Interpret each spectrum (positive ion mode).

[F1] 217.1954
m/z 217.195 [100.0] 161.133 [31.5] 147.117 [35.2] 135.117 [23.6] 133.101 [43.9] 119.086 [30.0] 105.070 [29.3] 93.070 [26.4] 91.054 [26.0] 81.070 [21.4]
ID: Composition C16H25+; not identified further. RT 6.6 min.
Fragment ions: 217.195 precursor | 161.133 C12H17+ loss of C4H8 | 119.086 C9H11+ loss of C7H14 | 105.070 C8H9+ | 93.070 C7H9+ | 91.054 C7H7+ | 81.070 C6H9+

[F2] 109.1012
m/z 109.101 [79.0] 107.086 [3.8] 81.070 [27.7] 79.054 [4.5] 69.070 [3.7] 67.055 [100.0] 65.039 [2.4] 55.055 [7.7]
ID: Composition C8H13+; not identified further. RT 6.6 min.
Fragment ions: 109.101 precursor | 81.070 C6H9+ loss of C2H4 | 79.054 C6H7+ loss of C2H6 | 67.055 C5H7+ loss of C3H6 | 55.055 C4H7+ loss of C4H6

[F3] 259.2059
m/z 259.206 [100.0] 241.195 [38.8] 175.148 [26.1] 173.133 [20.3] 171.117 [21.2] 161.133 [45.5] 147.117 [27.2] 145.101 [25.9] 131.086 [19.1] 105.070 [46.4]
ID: Composition C18H27O+; not identified further. Likely class: Fatty Acyls. RT 6.5 min.
Fragment ions: 259.206 precursor | 241.195 C18H25+ loss of H2O | 175.148 C13H19+ loss of C5H8O | 173.133 C13H17+ loss of C5H10O | 171.117 C13H15+ loss of C5H12O | 161.133 C12H17+ loss of C6H10O | 105.070 C8H9+

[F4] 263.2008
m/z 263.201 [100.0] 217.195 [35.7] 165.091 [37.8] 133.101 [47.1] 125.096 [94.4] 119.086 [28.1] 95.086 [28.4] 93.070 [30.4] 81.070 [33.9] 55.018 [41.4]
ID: Composition C17H27O2+; not identified further. RT 6.9 min.
Fragment ions: 263.201 precursor | 217.195 C16H25+ loss of CH2O2 | 165.091 C10H13O2+ loss of C7H14 | 125.096 C8H13O+ | 119.086 C9H11+ | 95.086 C7H11+ | 93.070 C7H9+ | 81.070 C6H9+ | 55.018 C3H3O+

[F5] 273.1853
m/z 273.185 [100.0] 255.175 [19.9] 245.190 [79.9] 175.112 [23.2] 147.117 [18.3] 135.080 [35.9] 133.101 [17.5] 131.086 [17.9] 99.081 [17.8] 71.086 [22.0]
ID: Composition C18H25O2+; not identified further. RT 6.8 min.
Fragment ions: 273.185 precursor | 255.175 C18H23O+ loss of H2O | 245.190 C17H25O+ loss of CO | 175.112 C12H15O+ loss of C6H10O | 135.080 C9H11O+ | 99.081 C6H11O+ | 71.086 C5H11+

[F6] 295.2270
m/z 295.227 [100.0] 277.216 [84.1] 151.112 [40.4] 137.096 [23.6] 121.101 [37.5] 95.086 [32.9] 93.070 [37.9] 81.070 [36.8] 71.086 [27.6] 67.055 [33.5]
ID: Composition C18H31O3+; not identified further. RT 6.4 min.
Fragment ions: 295.227 precursor | 277.216 C18H29O2+ loss of H2O | 151.112 C10H15O+ | 137.096 C9H13O+ | 95.086 C7H11+ | 93.070 C7H9+ | 81.070 C6H9+ | 71.086 C5H11+ | 67.055 C5H7+

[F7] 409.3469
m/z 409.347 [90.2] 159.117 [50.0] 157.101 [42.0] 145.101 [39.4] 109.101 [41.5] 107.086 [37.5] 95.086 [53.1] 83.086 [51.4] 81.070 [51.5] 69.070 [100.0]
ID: Composition C29H45O+; not identified further. Likely class: Steroids and steroid derivatives. RT 6.8 min.
Fragment ions: 409.347 precursor | 157.101 C12H13+ | 109.101 C8H13+ | 107.086 C8H11+ | 95.086 C7H11+ | 83.086 C6H11+ | 81.070 C6H9+ | 69.070 C5H9+

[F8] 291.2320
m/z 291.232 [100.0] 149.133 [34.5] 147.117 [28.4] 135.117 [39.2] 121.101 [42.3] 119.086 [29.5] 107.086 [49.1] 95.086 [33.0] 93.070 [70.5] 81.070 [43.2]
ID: Composition C19H31O2+; not identified further. Likely class: Fatty Acyls. RT 6.6 min.
Fragment ions: 291.232 precursor | 149.133 C11H17+ | 119.086 C9H11+ | 107.086 C8H11+ | 95.086 C7H11+ | 93.070 C7H9+ | 81.070 C6H9+

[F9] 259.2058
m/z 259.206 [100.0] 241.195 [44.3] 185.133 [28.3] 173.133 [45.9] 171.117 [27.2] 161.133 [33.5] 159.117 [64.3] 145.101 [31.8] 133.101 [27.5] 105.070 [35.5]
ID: Composition C18H27O+; not identified further. Likely class: Fatty Acyls. RT 7.0 min.
Fragment ions: 259.206 precursor | 241.195 C18H25+ loss of H2O | 185.133 C14H17+ loss of C4H10O | 173.133 C13H17+ loss of C5H10O | 171.117 C13H15+ loss of C5H12O | 161.133 C12H17+ loss of C6H10O | 105.070 C8H9+

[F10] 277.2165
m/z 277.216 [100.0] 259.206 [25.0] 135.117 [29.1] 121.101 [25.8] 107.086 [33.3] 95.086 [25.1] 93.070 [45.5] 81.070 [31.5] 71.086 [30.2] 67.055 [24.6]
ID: Composition C18H29O2+; not identified further. RT 6.4 min.
Fragment ions: 277.216 precursor | 259.206 C18H27O+ loss of H2O | 107.086 C8H11+ | 95.086 C7H11+ | 93.070 C7H9+ | 81.070 C6H9+ | 71.086 C5H11+ | 67.055 C5H7+

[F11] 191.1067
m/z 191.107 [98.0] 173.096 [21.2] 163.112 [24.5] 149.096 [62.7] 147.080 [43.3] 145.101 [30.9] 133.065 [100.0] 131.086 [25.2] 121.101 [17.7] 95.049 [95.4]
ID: Composition C12H15O2+; not identified further. Possibly formed in the source. RT 6.6 min.
Fragment ions: 191.107 precursor | 173.096 C12H13O+ loss of H2O | 163.112 C11H15O+ loss of CO | 149.096 C10H13O+ loss of C2H2O | 147.080 C10H11O+ loss of C2H4O | 133.065 C9H9O+ loss of C3H6O | 95.049 C6H7O+ loss of C6H8O

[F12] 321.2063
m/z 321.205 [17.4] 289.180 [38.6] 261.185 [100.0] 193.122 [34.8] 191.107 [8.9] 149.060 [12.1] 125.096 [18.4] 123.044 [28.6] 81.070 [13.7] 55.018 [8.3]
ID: Composition C19H29O4+; not identified further. RT 6.8 min.
Fragment ions: 321.205 precursor | 289.180 C18H25O3+ loss of CH4O | 261.185 C17H25O2+ loss of C2H4O2 | 193.122 C12H17O2+ | 191.107 C12H15O2+ | 149.060 C9H9O2+ | 125.096 C8H13O+ | 123.044 C7H7O2+ | 81.070 C6H9+ | 55.018 C3H3O+

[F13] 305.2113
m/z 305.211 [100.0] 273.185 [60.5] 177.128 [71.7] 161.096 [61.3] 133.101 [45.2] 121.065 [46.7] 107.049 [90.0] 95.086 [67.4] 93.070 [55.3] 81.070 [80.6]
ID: Composition C19H29O3+; not identified further. RT 6.5 min.
Fragment ions: 305.211 precursor | 273.185 C18H25O2+ loss of CH4O | 177.128 C12H17O+ | 161.096 C11H13O+ | 121.065 C8H9O+ | 107.049 C7H7O+ | 95.086 C7H11+ | 93.070 C7H9+ | 81.070 C6H9+

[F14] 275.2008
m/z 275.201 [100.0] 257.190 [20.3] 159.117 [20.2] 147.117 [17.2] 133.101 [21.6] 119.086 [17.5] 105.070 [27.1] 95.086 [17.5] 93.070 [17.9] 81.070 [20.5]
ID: Composition C18H27O2+; not identified further. RT 6.4 min.
Fragment ions: 275.201 precursor | 257.190 C18H25O+ loss of H2O | 119.086 C9H11+ | 105.070 C8H9+ | 95.086 C7H11+ | 93.070 C7H9+ | 81.070 C6H9+

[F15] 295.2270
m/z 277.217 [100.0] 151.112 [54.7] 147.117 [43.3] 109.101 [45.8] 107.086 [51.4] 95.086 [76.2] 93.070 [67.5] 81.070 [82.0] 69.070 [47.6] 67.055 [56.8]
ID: Composition C18H31O3+; not identified further. RT 6.8 min.
Fragment ions: 277.217 C18H29O2+ loss of H2O | 151.112 C10H15O+ | 109.101 C8H13+ | 107.086 C8H11+ | 95.086 C7H11+ | 93.070 C7H9+ | 81.070 C6H9+ | 69.070 C5H9+ | 67.055 C5H7+

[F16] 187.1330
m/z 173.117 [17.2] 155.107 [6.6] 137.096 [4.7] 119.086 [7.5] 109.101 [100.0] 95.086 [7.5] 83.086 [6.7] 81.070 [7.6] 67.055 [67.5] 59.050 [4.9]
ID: Composition C10H19O3+; not identified further. RT 6.6 min.
Fragment ions: 173.117 C9H17O3+ loss of CH2 | 155.107 C9H15O2+ loss of CH4O | 137.096 C9H13O+ loss of CH6O2 | 119.086 C9H11+ loss of CH8O3 | 109.101 C8H13+ loss of C2H6O3 | 95.086 C7H11+ loss of C3H8O3 | 83.086 C6H11+ | 81.070 C6H9+ | 67.055 C5H7+ | 59.050 C3H7O+

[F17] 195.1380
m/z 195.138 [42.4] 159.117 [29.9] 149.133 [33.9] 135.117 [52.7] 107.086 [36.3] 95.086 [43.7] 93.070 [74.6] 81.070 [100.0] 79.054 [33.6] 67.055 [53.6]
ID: Composition C12H19O2+; not identified further. RT 6.5 min.
Fragment ions: 195.138 precursor | 149.133 C11H17+ loss of CH2O2 | 107.086 C8H11+ loss of C4H8O2 | 95.086 C7H11+ | 93.070 C7H9+ | 81.070 C6H9+ | 79.054 C6H7+ | 67.055 C5H7+

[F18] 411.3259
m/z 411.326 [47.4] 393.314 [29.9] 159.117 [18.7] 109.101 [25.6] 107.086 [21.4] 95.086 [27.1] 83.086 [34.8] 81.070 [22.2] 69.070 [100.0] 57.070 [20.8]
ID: Composition C28H43O2+; not identified further. Likely class: Steroids and steroid derivatives. RT 6.9 min.
Fragment ions: 411.326 precursor | 109.101 C8H13+ | 107.086 C8H11+ | 95.086 C7H11+ | 83.086 C6H11+ | 81.070 C6H9+ | 69.070 C5H9+ | 57.070 C4H9+

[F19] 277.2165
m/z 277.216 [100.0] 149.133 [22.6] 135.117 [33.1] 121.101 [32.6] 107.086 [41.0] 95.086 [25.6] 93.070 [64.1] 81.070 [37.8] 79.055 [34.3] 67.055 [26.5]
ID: Composition C18H29O2+; not identified further. RT 6.8 min.
Fragment ions: 277.216 precursor | 149.133 C11H17+ | 107.086 C8H11+ | 95.086 C7H11+ | 93.070 C7H9+ | 81.070 C6H9+ | 79.055 C6H7+ | 67.055 C5H7+

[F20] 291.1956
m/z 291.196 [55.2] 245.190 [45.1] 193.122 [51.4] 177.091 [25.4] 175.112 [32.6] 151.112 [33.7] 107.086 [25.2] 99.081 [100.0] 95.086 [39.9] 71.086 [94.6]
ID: Composition C18H27O3+; not identified further. RT 6.7 min.
Fragment ions: 291.196 precursor | 245.190 C17H25O+ loss of CH2O2 | 193.122 C12H17O2+ loss of C6H10O | 177.091 C11H13O2+ | 175.112 C12H15O+ | 151.112 C10H15O+ | 107.086 C8H11+ | 99.081 C6H11O+ | 95.086 C7H11+ | 71.086 C5H11+

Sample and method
Source given for the study: environmental samples
Mass spectrometer: Q Exactive
Preparation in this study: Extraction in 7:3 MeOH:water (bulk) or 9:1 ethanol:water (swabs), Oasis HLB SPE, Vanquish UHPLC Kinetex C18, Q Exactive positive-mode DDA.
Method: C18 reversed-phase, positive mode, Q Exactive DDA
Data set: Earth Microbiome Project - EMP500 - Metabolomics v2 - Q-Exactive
